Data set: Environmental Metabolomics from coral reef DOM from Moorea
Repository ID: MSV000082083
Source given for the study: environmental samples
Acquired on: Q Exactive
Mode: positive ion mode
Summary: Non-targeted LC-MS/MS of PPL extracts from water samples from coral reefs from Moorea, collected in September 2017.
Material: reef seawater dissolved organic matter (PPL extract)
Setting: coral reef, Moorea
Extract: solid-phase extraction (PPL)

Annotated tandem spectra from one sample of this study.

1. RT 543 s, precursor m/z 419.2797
pic 81.0702 / 310 = C6H9+
pic 95.0857 / 533 = C7H11+
pic 107.0857 / 432 = C8H11+
pic 109.1014 / 432 = C8H13+
pic 121.1014 / 489 = C9H13+
pic 123.1170 / 390 = C9H15+
pic 219.1749 / 1000 = C15H23O+
pic 337.2529 / 447 = C24H33O+ (CH6O4 lost)
pic 383.2591 / 441 = C25H35O3+ (2 H2O lost)
pic 401.2700 / 410 = C25H37O4+ (H2O lost)
Ion formula C25H39O5+; adduct and structure open.

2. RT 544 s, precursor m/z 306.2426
pic 79.0545 / 229 = C6H7+
pic 81.0702 / 238 = C6H9+
pic 99.0443 / 1000 = C5H7O2+
pic 107.0857 / 231 = C8H11+
pic 143.0858 / 253 = C11H11+
pic 159.1172 / 235 = C12H15+
pic 165.0914 / 244 = C10H13O2+
pic 166.0992 / 742 = C10H14O2+•
pic 185.1328 / 649
pic 247.1696 / 246 = C16H23O2+ (C3H9N lost)
Precursor ion composition C19H32NO2+; no structure assigned.

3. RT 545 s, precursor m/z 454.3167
pic 95.0857 / 351 = C7H11+
pic 107.0856 / 281 = C8H11+
pic 109.1014 / 278 = C8H13+
pic 121.1013 / 299 = C9H13+
pic 219.1749 / 1000 = C15H23O+
pic 337.2528 / 442 = C24H33O+
pic 365.2484 / 302 = C25H33O2+ (H11NO4 lost)
pic 383.2593 / 502 = C25H35O3+ (H9NO3 lost)
pic 401.2700 / 738 = C25H37O4+ (2 H2O + NH3 lost)
pic 419.2798 / 260 = C25H39O5+ (H2O + NH3 lost)
C25H44NO6+; most likely C25H40O6 as [M+NH4]+. No structure assigned. Class: Prenol lipids.

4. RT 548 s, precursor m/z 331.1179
pic 85.0286 / 250 = C4H5O2+
pic 99.0442 / 142 = C5H7O2+
pic 105.0337 / 224 = C7H5O+
pic 107.0493 / 85 = C7H7O+
pic 117.0548 / 1000 = C5H9O3+
pic 137.0236 / 79 = C7H5O3+
pic 215.0706 / 277 = C13H11O3+
pic 281.0809 / 286 = C17H13O4+ (CH6O2 lost)
pic 299.0911 / 159 = C17H15O5+ (CH4O lost)
pic 313.1801 / 75
C18H19O6+; most likely C18H18O6 as [M+H]+. No structure assigned. Class: Benzene and substituted derivatives.

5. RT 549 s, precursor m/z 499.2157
pic 195.0633 / 83 = C8H12NaO4+
pic 209.0790 / 188 = C9H14NaO4+
pic 213.0739 / 87 = C8H14NaO5+
pic 295.1153 / 217 = C13H20NaO6+
pic 299.1098 / 107 = C12H20NaO7+
pic 309.1311 / 189 = C14H22NaO6+
pic 313.1260 / 132 = C13H22NaO7+
pic 395.1684 / 191 = C18H28NaO8+
pic 399.1635 / 63 = C17H28NaO9+
pic 499.2152 / 1000 = C22H36NaO11+ (precursor)
C22H36NaO11+; most likely C22H36O11 as [M+Na]+. No structure assigned.

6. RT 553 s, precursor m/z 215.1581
pic 83.0857 / 348 = C6H11+
pic 88.0216 / 231 = C3H6NS+
pic 116.0529 / 1000 = C5H10NS+ (C6H13N lost)
pic 142.0686 / 105 = C7H12NS+ (C4H11N lost)
pic 215.1579 / 536 = C11H23N2S+ (precursor)
C11H23N2S+; most likely C11H22N2S as [M+H]+. No structure assigned.

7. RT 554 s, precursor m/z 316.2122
pic 107.0857 / 80 = C8H11+
pic 111.0443 / 67 = C6H7O2+
pic 137.0599 / 552 = C8H9O2+
pic 203.1434 / 92 = C14H19O+
pic 213.1277 / 77 = C15H17O+
pic 221.1540 / 74 = C14H21O2+ (C2H9NO3 lost)
pic 234.1857 / 223 = C15H24NO+ (CH6O4 lost)
pic 249.1488 / 411 = C15H21O3+ (CH9NO2 lost)
pic 267.1594 / 1000 = C15H23O4+ (CH7NO lost)
pic 281.1750 / 112 = C16H25O4+ (H2O + NH3 lost)
Ion formula C16H30NO5+; adduct and structure open.

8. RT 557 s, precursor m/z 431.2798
pic 93.0701 / 574 = C7H9+
pic 95.0857 / 629 = C7H11+
pic 107.0857 / 660 = C8H11+
pic 119.0858 / 679 = C9H11+
pic 121.1014 / 688 = C9H13+
pic 125.0964 / 718 = C8H13O+
pic 133.1014 / 634 = C10H13+
pic 147.0808 / 571 = C10H11O+
pic 353.2486 / 589 = C24H33O2+ (C2H6O3 lost)
pic 381.2436 / 1000 = C25H33O3+ (CH6O2 lost)
Ion formula C26H39O5+; adduct and structure open.

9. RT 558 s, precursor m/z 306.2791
pic 97.1014 / 176 = C7H13+
pic 111.0443 / 125
pic 115.0392 / 276
pic 125.0963 / 293 = C8H13O+
pic 149.0964 / 512 = C10H13O+
pic 157.1227 / 265
pic 177.1277 / 162 = C12H17O+
pic 188.1003 / 123
pic 233.1904 / 665 = C16H25O+ (C4H11N lost)
pic 306.2774 / 1000 = C20H36NO+ (precursor)
Ion formula C20H36NO+; adduct and structure open.

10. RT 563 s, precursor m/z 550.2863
pic 101.0599 / 90 = C5H9O2+
pic 111.0443 / 397 = C6H7O2+
pic 115.0756 / 62 = C6H11O2+
pic 129.0548 / 185 = C6H9O3+
pic 143.0706 / 92 = C7H11O3+
pic 169.0863 / 118 = C9H13O3+
pic 187.0968 / 951 = C9H15O4+
pic 201.1124 / 1000 = C10H17O4+
pic 373.1867 / 252 = C18H29O8+
pic 387.2022 / 277 = C19H31O8+
C25H44NO12+; most likely C25H40O12 as [M+NH4]+. No structure assigned.

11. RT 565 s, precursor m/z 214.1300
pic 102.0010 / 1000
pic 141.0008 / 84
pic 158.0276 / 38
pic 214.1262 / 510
Not annotated.

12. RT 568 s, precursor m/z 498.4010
pic 89.0599 / 1000 = C4H9O2+
pic 97.1014 / 153 = C7H13+
pic 105.0337 / 278 = C7H5O+
pic 117.0548 / 217 = C5H9O3+
pic 133.0862 / 682 = C6H13O3+
pic 177.1126 / 235 = C8H17O4+
pic 179.0706 / 461 = C10H11O3+
pic 209.1176 / 178 = C12H17O3+
pic 283.1754 / 520 = C12H27O7+
pic 463.3640 / 228 = C25H51O7+ (H2O + NH3 lost)
C25H56NO8+; most likely C25H52O8 as [M+NH4]+. No structure assigned.

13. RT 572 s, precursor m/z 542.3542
pic 89.0599 / 360 = C4H9O2+
pic 97.1013 / 101 = C7H13+
pic 99.0442 / 153 = C5H7O2+
pic 117.0548 / 1000 = C5H9O3+
pic 133.0861 / 250 = C6H13O3+
pic 139.1120 / 235 = C9H15O+
pic 161.0812 / 106 = C7H13O4+
pic 171.1382 / 285 = C10H19O2+
pic 183.1383 / 548 = C11H19O2+
pic 327.2016 / 76 = C14H31O8+
C25H52NO11+; most likely C25H48O11 as [M+NH4]+. No structure assigned.

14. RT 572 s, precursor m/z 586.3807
pic 89.0599 / 1000 = C4H9O2+
pic 97.1014 / 184 = C7H13+
pic 111.1171 / 141 = C8H15+
pic 117.0548 / 689 = C5H9O3+
pic 133.0862 / 708 = C6H13O3+
pic 139.1120 / 150 = C9H15O+
pic 171.1383 / 167 = C10H19O2+
pic 177.1125 / 229 = C8H17O4+
pic 183.1384 / 310 = C11H19O2+
pic 371.2284 / 151 = C16H35O9+
C27H56NO12+; most likely C27H52O12 as [M+NH4]+. No structure assigned.

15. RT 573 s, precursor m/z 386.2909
pic 79.0545 / 151 = C6H7+
pic 81.0702 / 380 = C6H9+
pic 93.0701 / 371 = C7H9+
pic 95.0857 / 169 = C7H11+
pic 111.0806 / 284 = C7H11O+
pic 137.0600 / 224 = C8H9O2+
pic 139.0756 / 1000 = C8H11O2+
pic 171.1022 / 522 = C9H15O3+
pic 283.2058 / 153 = C20H27O+
pic 315.2322 / 192 = C21H31O2+ (H9NO3 lost)
Ion formula C21H40NO5+; adduct and structure open.

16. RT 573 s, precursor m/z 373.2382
pic 99.0806 / 911 = C6H11O+
pic 111.0442 / 503 = C6H7O2+
pic 155.0858 / 489 = C12H11+
pic 169.1016 / 537 = C13H13+
pic 183.1172 / 642 = C14H15+
pic 187.0970 / 834 = C9H15O4+
pic 197.1328 / 849 = C15H17+
pic 253.1955 / 596 = C19H25+
pic 263.1797 / 489 = C20H23+
pic 281.1901 / 1000 = C20H25O+ (C3H8O3 lost)
Ion formula C23H33O4+; adduct and structure open.

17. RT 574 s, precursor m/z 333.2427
pic 81.0702 / 423 = C6H9+
pic 93.0700 / 344 = C7H9+
pic 95.0856 / 253 = C7H11+
pic 100.1122 / 253
pic 105.0701 / 206 = C8H9+
pic 107.0857 / 199 = C8H11+
pic 119.0858 / 234 = C9H11+
pic 133.1014 / 197 = C10H13+
pic 234.1937 / 351
pic 333.2414 / 1000 = C21H33O3+ (precursor)
Ion formula C21H33O3+; adduct and structure open.

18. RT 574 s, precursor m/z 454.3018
pic 89.0599 / 241 = C4H9O2+
pic 97.1014 / 92 = C7H13+
pic 99.0442 / 245 = C5H7O2+
pic 117.0548 / 1000 = C5H9O3+
pic 133.0861 / 213 = C6H13O3+
pic 139.1120 / 272 = C9H15O+
pic 161.0812 / 121 = C7H13O4+
pic 171.1383 / 272 = C10H19O2+
pic 183.1383 / 890 = C11H19O2+
pic 239.1492 / 166 = C10H23O6+
C21H44NO9+; most likely C21H40O9 as [M+NH4]+. No structure assigned.
Ranked candidates for C21H40O9 [M+NH4]+: COC(=O)CCCCCCCCOCCOCCOCCOCCOCC(=O)OC (in silico) (0.15) | something else (0.85)

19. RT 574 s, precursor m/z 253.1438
pic 95.0493 / 61 = C6H7O+
pic 125.0600 / 60 = C7H9O2+
pic 137.0600 / 692 = C8H9O2+
pic 165.0550 / 78 = C9H9O3+ (C5H12O lost)
pic 175.1122 / 95 = C12H15O+ (C2H6O3 lost)
pic 179.1070 / 1000 = C11H15O2+ (C3H6O2 lost)
pic 193.1228 / 84 = C12H17O2+ (C2H4O2 lost)
pic 203.1070 / 70 = C13H15O2+ (CH6O2 lost)
pic 221.1179 / 286 = C13H17O3+ (CH4O lost)
pic 253.1431 / 107 = C14H21O4+ (precursor)
Level 3: related to the [M+H]+ ion of Methyl jasmonate, CCC=CCC1C(=O)CCC1CC(=O)OC, with +CO (+27.9949 Da). That gives C14H20O4 ([M+H]+). Treat the relationship as a lead only.

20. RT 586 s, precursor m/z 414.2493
pic 87.0443 / 318 = C4H7O2+
pic 117.0548 / 39
pic 121.0650 / 125 = C8H9O+
pic 163.0756 / 56 = C10H11O2+
pic 177.1277 / 1000 = C12H17O+
pic 207.1019 / 419 = C12H15O3+
pic 219.1383 / 51 = C14H19O2+
pic 263.1644 / 514 = C16H23O3+
Ion formula C21H36NO7+; adduct and structure open.

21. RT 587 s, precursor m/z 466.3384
pic 81.0702 / 130 = C6H9+
pic 83.0858 / 107 = C6H11+
pic 95.0857 / 112 = C7H11+
pic 121.1014 / 138 = C9H13+
pic 135.1170 / 182 = C10H15+
pic 149.1328 / 151 = C11H17+
pic 163.1484 / 101 = C12H19+
pic 219.2112 / 482 = C16H27+
pic 237.2218 / 490 = C16H29O+
pic 269.2478 / 1000 = C17H33O2+
C23H48NO8+; most likely C23H44O8 as [M+NH4]+. No structure assigned.

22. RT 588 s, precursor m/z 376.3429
pic 75.0444 / 18 = C3H7O2+
pic 85.1014 / 12 = C6H13+
pic 88.0759 / 27 = C4H10NO+
pic 102.0915 / 156 = C5H12NO+
pic 132.1021 / 12 = C6H14NO2+
pic 134.1177 / 114 = C6H16NO2+
pic 146.1177 / 10 = C7H16NO2+
pic 318.3004 / 13 = C18H40NO3+ (C3H6O lost)
pic 332.3160 / 11 = C19H42NO3+ (C2H4O lost)
pic 376.3428 / 1000 = C21H46NO4+ (precursor)
Ion formula C21H46NO4+; adduct and structure open.

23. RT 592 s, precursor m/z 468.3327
pic 95.0857 / 439 = C7H11+
pic 107.0857 / 339 = C8H11+
pic 109.1014 / 384 = C8H13+
pic 121.1014 / 349 = C9H13+
pic 123.1170 / 350 = C9H15+
pic 219.1751 / 1000 = C15H23O+
pic 337.2528 / 432 = C24H33O+
pic 365.2487 / 349 = C25H33O2+
pic 383.2594 / 621 = C25H35O3+ (CH11NO3 lost)
pic 401.2703 / 743 = C25H37O4+ (CH9NO2 lost)
C26H46NO6+; most likely C26H42O6 as [M+NH4]+. No structure assigned.

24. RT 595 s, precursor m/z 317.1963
pic 83.0494 / 201 = C5H7O+
pic 83.0858 / 238 = C6H11+
pic 97.1013 / 664 = C7H13+
pic 111.0442 / 1000 = C6H7O2+
pic 115.0755 / 631 = C6H11O2+
pic 125.0963 / 921 = C8H13O+
pic 129.0548 / 495 = C6H9O3+
pic 143.0705 / 485 = C7H11O3+
pic 157.1227 / 586 = C9H17O2+
pic 161.0813 / 558 = C7H13O4+
C16H29O6+; most likely C16H28O6 as [M+H]+. No structure assigned.

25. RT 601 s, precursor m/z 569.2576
pic 111.0443 / 160 = C6H7O2+
pic 143.0706 / 50 = C7H11O3+
pic 169.0476 / 56 = C6H10NaO4+
pic 183.0632 / 182 = C7H12NaO4+
pic 201.1124 / 197 = C10H17O4+
pic 209.0787 / 52 = C9H14NaO4+
pic 223.0947 / 76 = C10H16NaO4+
pic 369.1528 / 577 = C16H26NaO8+
pic 409.1842 / 229 = C19H30NaO8+
pic 569.2579 / 1000 = C26H42NaO12+ (precursor)
C26H42NaO12+; most likely C26H42O12 as [M+Na]+. No structure assigned.

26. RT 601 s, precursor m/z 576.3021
pic 83.0494 / 65 = C5H7O+
pic 101.0599 / 101 = C5H9O2+
pic 111.0443 / 377 = C6H7O2+
pic 129.0549 / 161 = C6H9O3+
pic 147.0654 / 33
pic 169.0863 / 185 = C9H13O3+
pic 187.0969 / 1000 = C9H15O4+
pic 227.1281 / 222 = C12H19O4+
pic 373.1867 / 251 = C18H29O8+
pic 559.2764 / 623 = C27H43O12+ (NH3 lost)
C27H46NO12+; most likely C27H42O12 as [M+NH4]+. No structure assigned.

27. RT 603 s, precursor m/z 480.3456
pic 86.0967 / 98 = C5H12N+
pic 104.1072 / 1000 = C5H14NO+
pic 125.0001 / 62 = C2H6O4P+
pic 184.0737 / 143 = C5H15NO4P+
pic 480.3445 / 173 = C24H51NO6P+ (precursor)
Ion formula C24H51NO6P+; adduct and structure open. Class: Glycerophospholipids.

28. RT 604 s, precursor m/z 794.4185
pic 111.0443 / 666 = C6H7O2+
pic 129.0548 / 213 = C6H9O3+
pic 169.0863 / 253 = C9H13O3+
pic 187.0968 / 537 = C9H15O4+
pic 201.1125 / 1000 = C10H17O4+
pic 227.1283 / 227 = C12H19O4+
pic 245.1387 / 374 = C12H21O5+
pic 373.1866 / 205 = C18H29O8+
pic 387.2022 / 353 = C19H31O8+
pic 431.2284 / 118 = C21H35O9+
C37H64NO17+; most likely C37H60O17 as [M+NH4]+. No structure assigned.

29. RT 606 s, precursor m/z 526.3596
pic 83.0858 / 197 = C6H11+
pic 89.0599 / 431 = C4H9O2+
pic 97.1014 / 106 = C7H13+
pic 99.0442 / 159 = C5H7O2+
pic 101.0963 / 470 = C6H13O+
pic 117.0548 / 1000 = C5H9O3+
pic 133.0862 / 183 = C6H13O3+
pic 189.1489 / 713 = C10H21O3+
pic 311.1702 / 126 = C13H27O8+
pic 347.2073 / 248
C25H52NO10+; most likely C25H48O10 as [M+NH4]+. No structure assigned.
Ranked candidates for C25H48O10 [M+NH4]+: bis[2-[2-(2-butoxyethoxy)ethoxy]ethyl] pentanedioate, CCCCOCCOCCOCCOC(=O)CCCC(=O)OCCOCCOCCOCCCC (0.18) | something else (0.82)

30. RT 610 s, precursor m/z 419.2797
pic 81.0702 / 462 = C6H9+
pic 95.0858 / 635 = C7H11+
pic 107.0857 / 451 = C8H11+
pic 109.1015 / 551 = C8H13+
pic 121.1015 / 478 = C9H13+
pic 133.1014 / 383 = C10H13+
pic 163.1485 / 1000 = C12H19+
pic 383.2595 / 427 = C25H35O3+ (2 H2O lost)
pic 401.2707 / 636 = C25H37O4+ (H2O lost)
pic 419.2819 / 587 = C25H39O5+ (precursor)
Ion formula C25H39O5+; adduct and structure open.
